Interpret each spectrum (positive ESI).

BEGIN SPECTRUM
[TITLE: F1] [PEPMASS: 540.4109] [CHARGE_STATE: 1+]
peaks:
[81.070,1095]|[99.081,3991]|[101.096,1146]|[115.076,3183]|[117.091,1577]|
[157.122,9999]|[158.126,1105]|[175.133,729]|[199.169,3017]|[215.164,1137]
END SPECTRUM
Likely formula C27H54O9 ([M+NH4]+, ion C27H58NO9+). Estimated probability 0.95. Elutes at 5.1 min.
Ranked candidates for C27H54O9 [M+NH4]+: 20% C=CCOCC(C)OCC(C)OCC(C)OCC(C)OCC(C)OCC(C)OCC(C)OCC(C)O (in silico); 80% something else

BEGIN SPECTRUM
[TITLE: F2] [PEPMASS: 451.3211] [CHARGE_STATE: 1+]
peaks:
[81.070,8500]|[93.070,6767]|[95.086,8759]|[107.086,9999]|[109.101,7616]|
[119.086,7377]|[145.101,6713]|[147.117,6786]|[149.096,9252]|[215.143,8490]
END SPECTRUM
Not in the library, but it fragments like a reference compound (CC1(C(=O)O)CCC2(C)CCC3(C)C(=C2C1)CC(=O)C1C2(C)CCC(=O)C(C)(C)C2CCC13C) offset by -18.0106 = -H2O. (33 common, 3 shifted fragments) Ion formula C30H43O3+. Likely change: water lost: an anhydro form, or an in-source dehydration ion of the same compound. Treat the relationship as a lead only. Elutes at 5.2 min.

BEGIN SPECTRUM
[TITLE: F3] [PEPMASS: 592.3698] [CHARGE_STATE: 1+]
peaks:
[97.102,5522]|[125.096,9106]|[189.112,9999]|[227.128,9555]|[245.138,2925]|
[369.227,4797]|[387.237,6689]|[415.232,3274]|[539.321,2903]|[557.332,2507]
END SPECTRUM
Likely formula C29H50O11 ([M+NH4]+, ion C29H54NO11+). Estimated probability 1.00. Elutes at 4.8 min.

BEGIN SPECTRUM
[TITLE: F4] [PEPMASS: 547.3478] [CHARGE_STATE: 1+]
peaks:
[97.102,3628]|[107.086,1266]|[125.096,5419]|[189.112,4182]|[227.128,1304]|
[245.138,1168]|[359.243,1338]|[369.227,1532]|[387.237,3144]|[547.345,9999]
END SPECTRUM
Likely formula C28H50O10 ([M+H]+, ion C28H51O10+). Estimated probability 0.85. Elutes at 4.7 min.

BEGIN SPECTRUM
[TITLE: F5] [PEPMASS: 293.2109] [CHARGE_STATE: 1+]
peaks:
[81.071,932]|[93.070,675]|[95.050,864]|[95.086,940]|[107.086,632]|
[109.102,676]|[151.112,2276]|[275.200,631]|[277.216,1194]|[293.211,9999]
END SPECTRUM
The ion is C18H29O3+. Likely class: Fatty Acyls. Estimated probability 1.00. Elutes at 5.1 min.

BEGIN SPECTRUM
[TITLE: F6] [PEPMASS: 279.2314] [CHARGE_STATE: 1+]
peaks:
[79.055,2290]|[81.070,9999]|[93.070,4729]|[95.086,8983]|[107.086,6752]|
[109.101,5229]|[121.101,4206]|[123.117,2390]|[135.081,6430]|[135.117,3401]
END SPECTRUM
FA 18:3, C18H30O2, [M+H]+ (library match). The chain is known only by its carbons and double bonds. Elutes at 4.9 min.

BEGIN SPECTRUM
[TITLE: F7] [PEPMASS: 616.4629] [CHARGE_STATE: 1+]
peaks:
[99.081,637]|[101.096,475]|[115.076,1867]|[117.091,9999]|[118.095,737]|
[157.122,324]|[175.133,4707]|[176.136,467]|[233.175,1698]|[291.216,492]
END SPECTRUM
PPG (10), CC(O)COC(C)COC(C)COC(C)COC(C)COC(C)COC(C)COC(C)COC(C)COC(C)CO or a close isomer (C30H62O11, [M+NH4]+). Likely class: Organooxygen compounds. Estimated probability 0.95. Elutes at 4.5 min.
Ranked candidates for C30H62O11 [M+NH4]+: 48% PPG (10), CC(O)COC(C)COC(C)COC(C)COC(C)COC(C)COC(C)COC(C)COC(C)COC(C)CO; 10% CC(O)COC(C)COC(C)COC(C)COC(C)COCC(C)OCC(C)OCC(C)OCC(C)OCC(C)O; 42% something else

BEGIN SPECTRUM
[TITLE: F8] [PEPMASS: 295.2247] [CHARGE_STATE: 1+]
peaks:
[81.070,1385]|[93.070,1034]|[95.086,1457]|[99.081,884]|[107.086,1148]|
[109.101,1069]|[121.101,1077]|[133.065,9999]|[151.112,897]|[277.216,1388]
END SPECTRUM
Likely formula C18H30O3 ([M+H]+, ion C18H31O3+). Estimated probability 0.92. Elutes at 4.8 min.

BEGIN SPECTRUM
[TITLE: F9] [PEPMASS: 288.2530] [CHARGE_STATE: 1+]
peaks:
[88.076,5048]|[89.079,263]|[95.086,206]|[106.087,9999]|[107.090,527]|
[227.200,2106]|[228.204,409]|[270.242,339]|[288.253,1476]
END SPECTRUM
Lauryl diethanolamide, CCCCCCCCCCCC(=O)N(CCO)CCO or a close isomer (C16H33NO3, [M+H]+). Estimated probability 0.99. Elutes at 4.9 min.
Ranked candidates for C16H33NO3 [M+H]+: 16% Lauryl diethanolamide, CCCCCCCCCCCC(=O)N(CCO)CCO; 84% something else

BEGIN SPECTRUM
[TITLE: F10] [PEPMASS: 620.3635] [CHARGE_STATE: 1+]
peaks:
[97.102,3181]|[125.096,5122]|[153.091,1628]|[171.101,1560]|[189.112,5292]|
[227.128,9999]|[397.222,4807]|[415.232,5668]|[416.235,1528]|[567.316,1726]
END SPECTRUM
Tentative composition C30H54NO12+. Elutes at 4.9 min.

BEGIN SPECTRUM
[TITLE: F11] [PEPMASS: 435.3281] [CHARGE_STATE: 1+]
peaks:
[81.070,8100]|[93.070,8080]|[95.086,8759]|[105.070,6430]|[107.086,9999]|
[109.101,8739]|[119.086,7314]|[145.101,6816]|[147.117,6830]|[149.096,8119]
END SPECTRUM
The ion is C30H43O2+. Likely class: Prenol lipids. Estimated probability 0.98. Elutes at 4.7 min.

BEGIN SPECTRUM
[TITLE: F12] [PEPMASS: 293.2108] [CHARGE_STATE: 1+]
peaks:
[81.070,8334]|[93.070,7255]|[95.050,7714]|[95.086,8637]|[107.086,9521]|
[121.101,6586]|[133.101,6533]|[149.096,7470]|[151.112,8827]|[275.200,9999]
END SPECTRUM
Not annotated. Elutes at 4.6 min.

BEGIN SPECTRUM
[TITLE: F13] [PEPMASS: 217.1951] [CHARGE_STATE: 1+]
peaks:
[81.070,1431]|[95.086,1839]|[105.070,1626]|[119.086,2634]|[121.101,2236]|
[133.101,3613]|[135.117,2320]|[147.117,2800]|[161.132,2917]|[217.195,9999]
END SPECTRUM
The ion is C16H25+. Estimated probability 1.00. Elutes at 5.2 min.

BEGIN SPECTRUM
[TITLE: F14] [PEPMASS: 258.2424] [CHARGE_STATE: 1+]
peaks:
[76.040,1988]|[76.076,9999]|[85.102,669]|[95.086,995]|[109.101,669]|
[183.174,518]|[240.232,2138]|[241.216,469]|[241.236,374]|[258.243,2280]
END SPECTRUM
Lauric isopropanolamide, C15H31NO2, [M+H]+, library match (level 2). SMILES CCCCCCCCCCCC(=O)NCC(C)O Chain, branch and double-bond positions are not determined. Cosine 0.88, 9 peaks. Elutes at 5.1 min.

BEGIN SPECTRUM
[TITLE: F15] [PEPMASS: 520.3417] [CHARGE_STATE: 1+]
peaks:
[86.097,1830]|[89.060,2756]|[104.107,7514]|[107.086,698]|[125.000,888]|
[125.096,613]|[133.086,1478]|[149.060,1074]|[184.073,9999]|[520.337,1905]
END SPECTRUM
Lipid: LPC 18:2 (C26H50NO7P, [M+H]+). Elutes at 5.1 min.

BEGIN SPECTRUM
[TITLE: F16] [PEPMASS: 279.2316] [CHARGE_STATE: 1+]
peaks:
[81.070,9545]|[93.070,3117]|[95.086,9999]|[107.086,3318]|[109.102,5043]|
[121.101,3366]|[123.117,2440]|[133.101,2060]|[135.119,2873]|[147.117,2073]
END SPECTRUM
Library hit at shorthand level: FA 18:3 | C18H30O2 | [M+H]+. Double-bond position and branching are not determined. Elutes at 4.5 min.

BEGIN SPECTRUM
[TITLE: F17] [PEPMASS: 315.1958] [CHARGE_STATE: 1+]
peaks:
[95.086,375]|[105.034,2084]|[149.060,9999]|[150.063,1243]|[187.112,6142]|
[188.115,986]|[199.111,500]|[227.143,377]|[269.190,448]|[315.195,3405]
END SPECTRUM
The ion is C20H27O3+. Estimated probability 1.00. Elutes at 5.2 min.

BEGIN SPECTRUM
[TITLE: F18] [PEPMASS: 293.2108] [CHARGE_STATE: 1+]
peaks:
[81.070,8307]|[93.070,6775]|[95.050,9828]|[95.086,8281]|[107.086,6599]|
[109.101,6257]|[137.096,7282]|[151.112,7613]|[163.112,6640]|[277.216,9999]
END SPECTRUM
No annotation. Elutes at 4.8 min.

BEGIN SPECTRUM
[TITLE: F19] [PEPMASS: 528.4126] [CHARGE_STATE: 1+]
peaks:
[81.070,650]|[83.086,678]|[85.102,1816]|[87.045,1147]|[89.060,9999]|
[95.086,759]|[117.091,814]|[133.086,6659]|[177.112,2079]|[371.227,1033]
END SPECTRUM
Likely formula C26H54O9 ([M+NH4]+, ion C26H58NO9+). Estimated probability 0.98. Elutes at 5.2 min.
Ranked candidates for C26H54O9 [M+NH4]+: 46% CCCCCCCCCCOCCOCCOCCOCCOCCOCCOCCOCCO; 5% CC(C)CCCCCCCOCCOCCOCCOCCOCCOCCOCCOCCO; 49% something else

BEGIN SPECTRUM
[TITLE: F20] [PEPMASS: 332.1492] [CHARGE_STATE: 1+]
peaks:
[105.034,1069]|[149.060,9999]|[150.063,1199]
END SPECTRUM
Diethylene glycol dibenzoate, O=C(OCCOCCOC(=O)c1ccccc1)c1ccccc1; C18H18O5, [M+NH4]+. No standard was run. Likely class: Benzene and substituted derivatives. Estimated probability 0.97. Elutes at 5.0 min.
Ranked candidates for C18H18O5 [M+NH4]+: 97% Diethylene glycol dibenzoate, O=C(OCCOCCOC(=O)c1ccccc1)c1ccccc1; 3% something else

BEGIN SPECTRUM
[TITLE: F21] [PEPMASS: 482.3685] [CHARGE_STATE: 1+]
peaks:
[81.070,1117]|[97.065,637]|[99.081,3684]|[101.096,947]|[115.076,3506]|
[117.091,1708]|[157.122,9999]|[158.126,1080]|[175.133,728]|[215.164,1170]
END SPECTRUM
Likely formula C24H48O8 ([M+NH4]+, ion C24H52NO8+). Estimated probability 0.98. Elutes at 4.9 min.
Ranked candidates for C24H48O8 [M+NH4]+: 16% C=CCOCC(C)OCC(C)OCC(C)OCC(C)OCC(C)OCC(C)OCC(C)O (in silico); 5% 1,5,9,13,17,21,25,29-octaoxacyclodotriacontane, C1COCCCOCCCOCCCOCCCOCCCOCCCOCCCOC1; 5% CCC(C)(C)C(=O)OCCCOCCCOCCCOCCCOCCCOCCCO; 74% something else

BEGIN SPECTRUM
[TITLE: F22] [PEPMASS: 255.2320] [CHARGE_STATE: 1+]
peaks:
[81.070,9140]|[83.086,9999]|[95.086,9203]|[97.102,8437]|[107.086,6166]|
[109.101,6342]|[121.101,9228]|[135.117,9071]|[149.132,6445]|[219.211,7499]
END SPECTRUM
The ion is C16H31O2+. Estimated probability 1.00. Elutes at 5.2 min.

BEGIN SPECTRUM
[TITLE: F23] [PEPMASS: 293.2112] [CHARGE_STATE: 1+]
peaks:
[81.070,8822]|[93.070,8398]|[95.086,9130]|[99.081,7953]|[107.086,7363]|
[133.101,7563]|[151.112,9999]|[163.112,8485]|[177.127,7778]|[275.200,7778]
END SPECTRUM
No annotation. Elutes at 4.7 min.

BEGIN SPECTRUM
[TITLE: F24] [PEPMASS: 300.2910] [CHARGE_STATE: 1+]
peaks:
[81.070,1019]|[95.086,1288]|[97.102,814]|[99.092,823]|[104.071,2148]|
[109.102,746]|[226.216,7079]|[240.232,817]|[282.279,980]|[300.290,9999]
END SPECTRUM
The ion is C18H38NO2+. Estimated probability 0.94. Elutes at 5.1 min.

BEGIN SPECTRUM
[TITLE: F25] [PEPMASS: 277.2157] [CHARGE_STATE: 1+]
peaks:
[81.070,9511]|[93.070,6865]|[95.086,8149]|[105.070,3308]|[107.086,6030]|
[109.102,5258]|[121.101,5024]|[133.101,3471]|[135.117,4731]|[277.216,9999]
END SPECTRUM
The ion is C18H29O2+. Estimated probability 1.00. Elutes at 4.9 min.

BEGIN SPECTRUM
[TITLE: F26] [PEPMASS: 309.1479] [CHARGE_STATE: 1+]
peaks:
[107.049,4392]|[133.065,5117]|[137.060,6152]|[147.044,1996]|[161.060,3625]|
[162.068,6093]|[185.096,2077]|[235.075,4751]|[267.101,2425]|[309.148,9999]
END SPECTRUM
The ion is C20H21O3+. Estimated probability 0.98. Elutes at 4.6 min.

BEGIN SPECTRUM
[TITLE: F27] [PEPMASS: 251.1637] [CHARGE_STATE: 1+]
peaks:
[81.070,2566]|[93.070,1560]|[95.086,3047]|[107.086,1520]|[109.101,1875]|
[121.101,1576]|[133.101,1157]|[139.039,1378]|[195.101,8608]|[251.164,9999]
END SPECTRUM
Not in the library, but it fragments like Nootkatone (C=C(C)C1CCC2=CC(=O)CC(C)C2(C)C1) offset by +31.9898 = +O2. 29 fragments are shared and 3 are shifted. So [M+H]+ of C15H22O3. Treat the relationship as a lead only. Elutes at 4.9 min.

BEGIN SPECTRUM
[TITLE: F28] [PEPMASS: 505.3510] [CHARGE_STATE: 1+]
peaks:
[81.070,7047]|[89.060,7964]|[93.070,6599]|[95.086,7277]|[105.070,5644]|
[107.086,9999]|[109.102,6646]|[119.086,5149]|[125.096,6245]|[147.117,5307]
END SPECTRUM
Level 3: related to the [M+H]+ ion of Enoxolone, CC1(C(=O)O)CCC2(C)CCC3(C)C(=C2C1)CC(=O)C1C2(C)CCC(O)C(C)(C)C2CCC13C, with +H2O2 (+34.0055 Da). (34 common, 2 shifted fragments) That gives C30H48O6 ([M+H]+). Reads as two hydroxyls across a double bond. Treat the relationship as a lead only. Elutes at 4.7 min.

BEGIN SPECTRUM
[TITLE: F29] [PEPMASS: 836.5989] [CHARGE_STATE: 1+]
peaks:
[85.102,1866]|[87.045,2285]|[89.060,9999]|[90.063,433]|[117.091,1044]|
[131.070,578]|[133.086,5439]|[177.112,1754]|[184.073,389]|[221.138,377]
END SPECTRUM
Likely formula C40H82O16 ([M+NH4]+, ion C40H86NO16+). Estimated probability 0.98. Elutes at 5.2 min.
Ranked candidates for C40H82O16 [M+NH4]+: 43% CCCCCCCCCCOCCOCCOCCOCCOCCOCCOCCOCCOCCOCCOCCOCCOCCOCCOCCO; 57% something else

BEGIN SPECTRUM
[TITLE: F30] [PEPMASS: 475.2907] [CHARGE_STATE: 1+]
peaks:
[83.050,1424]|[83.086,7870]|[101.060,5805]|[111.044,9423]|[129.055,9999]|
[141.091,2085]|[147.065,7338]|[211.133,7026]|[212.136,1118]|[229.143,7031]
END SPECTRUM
Likely formula C24H42O9 ([M+H]+, ion C24H43O9+). Estimated probability 0.94. Elutes at 4.7 min.
Ranked candidates for C24H42O9 [M+H]+: 12% O=C(O)CCCCC(=O)OCCCCCCOC(=O)CCCCC(=O)OCCCCCCO (in silico); 88% something else

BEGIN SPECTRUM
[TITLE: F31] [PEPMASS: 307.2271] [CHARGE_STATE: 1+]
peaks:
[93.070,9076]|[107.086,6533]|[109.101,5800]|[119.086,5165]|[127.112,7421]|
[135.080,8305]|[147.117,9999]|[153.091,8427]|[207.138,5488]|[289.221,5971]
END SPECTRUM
Likely formula C19H30O3 ([M+H]+, ion C19H31O3+). Estimated probability 0.80. Elutes at 4.7 min.

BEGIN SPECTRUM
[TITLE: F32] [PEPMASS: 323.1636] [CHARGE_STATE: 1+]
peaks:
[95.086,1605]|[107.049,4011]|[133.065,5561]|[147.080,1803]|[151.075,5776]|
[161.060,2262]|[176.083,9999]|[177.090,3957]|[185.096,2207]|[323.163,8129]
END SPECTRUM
The ion is best explained as C21H23O3+. Elutes at 5.0 min.

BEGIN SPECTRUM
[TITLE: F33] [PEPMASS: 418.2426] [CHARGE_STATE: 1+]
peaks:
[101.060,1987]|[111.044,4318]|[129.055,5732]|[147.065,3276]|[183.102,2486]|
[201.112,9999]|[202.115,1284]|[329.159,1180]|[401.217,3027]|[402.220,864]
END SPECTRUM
Tentative composition C20H36NO8+. Another ion of the same compound would help confirm this. Estimated probability 0.79. Elutes at 4.8 min.

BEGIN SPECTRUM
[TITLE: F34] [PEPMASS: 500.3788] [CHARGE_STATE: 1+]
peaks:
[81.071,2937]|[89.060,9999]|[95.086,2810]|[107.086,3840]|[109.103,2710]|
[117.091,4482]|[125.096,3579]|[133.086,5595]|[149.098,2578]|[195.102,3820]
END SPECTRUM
The ion is C24H54NO9+. Likely class: Organooxygen compounds. Estimated probability 1.00. Elutes at 4.8 min.

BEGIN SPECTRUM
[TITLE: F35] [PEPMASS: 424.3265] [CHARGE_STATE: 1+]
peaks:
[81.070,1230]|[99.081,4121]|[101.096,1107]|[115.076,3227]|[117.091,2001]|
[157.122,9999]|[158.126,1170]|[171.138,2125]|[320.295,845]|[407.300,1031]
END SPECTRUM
Likely formula C21H42O7 ([M+NH4]+, ion C21H46NO7+). Estimated probability 0.92. Elutes at 4.6 min.
Ranked candidates for C21H42O7 [M+NH4]+: 17% C=CCOCC(C)OCC(C)OCC(C)OCC(C)OCC(C)OCC(C)O; 4% C=CCOCCCOCCCOCCCOCCCOCCCOCCCO (in silico); 79% something else

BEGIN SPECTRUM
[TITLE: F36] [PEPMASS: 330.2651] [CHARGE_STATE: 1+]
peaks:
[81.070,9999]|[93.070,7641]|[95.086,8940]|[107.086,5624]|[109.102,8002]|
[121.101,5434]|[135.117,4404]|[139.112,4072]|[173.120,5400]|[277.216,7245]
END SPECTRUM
The ion is C18H36NO4+. Estimated probability 1.00. Elutes at 4.9 min.

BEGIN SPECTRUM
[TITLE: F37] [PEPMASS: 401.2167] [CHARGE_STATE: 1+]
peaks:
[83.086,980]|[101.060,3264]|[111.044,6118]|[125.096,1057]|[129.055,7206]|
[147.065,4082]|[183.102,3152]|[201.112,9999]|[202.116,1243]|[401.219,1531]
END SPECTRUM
The ion is C20H33O8+. Estimated probability 0.91. Possibly an in-source product of F33. Elutes at 4.8 min.

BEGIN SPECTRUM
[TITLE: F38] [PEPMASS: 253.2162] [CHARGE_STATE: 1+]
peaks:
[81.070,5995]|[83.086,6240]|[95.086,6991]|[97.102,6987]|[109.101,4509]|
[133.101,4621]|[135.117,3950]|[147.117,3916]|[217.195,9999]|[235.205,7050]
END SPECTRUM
The ion is C16H29O2+. Estimated probability 1.00. Elutes at 5.2 min.

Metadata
Source given for the study: environmental samples
MS platform: Q Exactive
Study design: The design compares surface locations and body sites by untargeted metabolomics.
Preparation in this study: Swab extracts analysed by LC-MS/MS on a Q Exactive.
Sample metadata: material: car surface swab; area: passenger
Dataset: MS Human habitat Group 3
Repository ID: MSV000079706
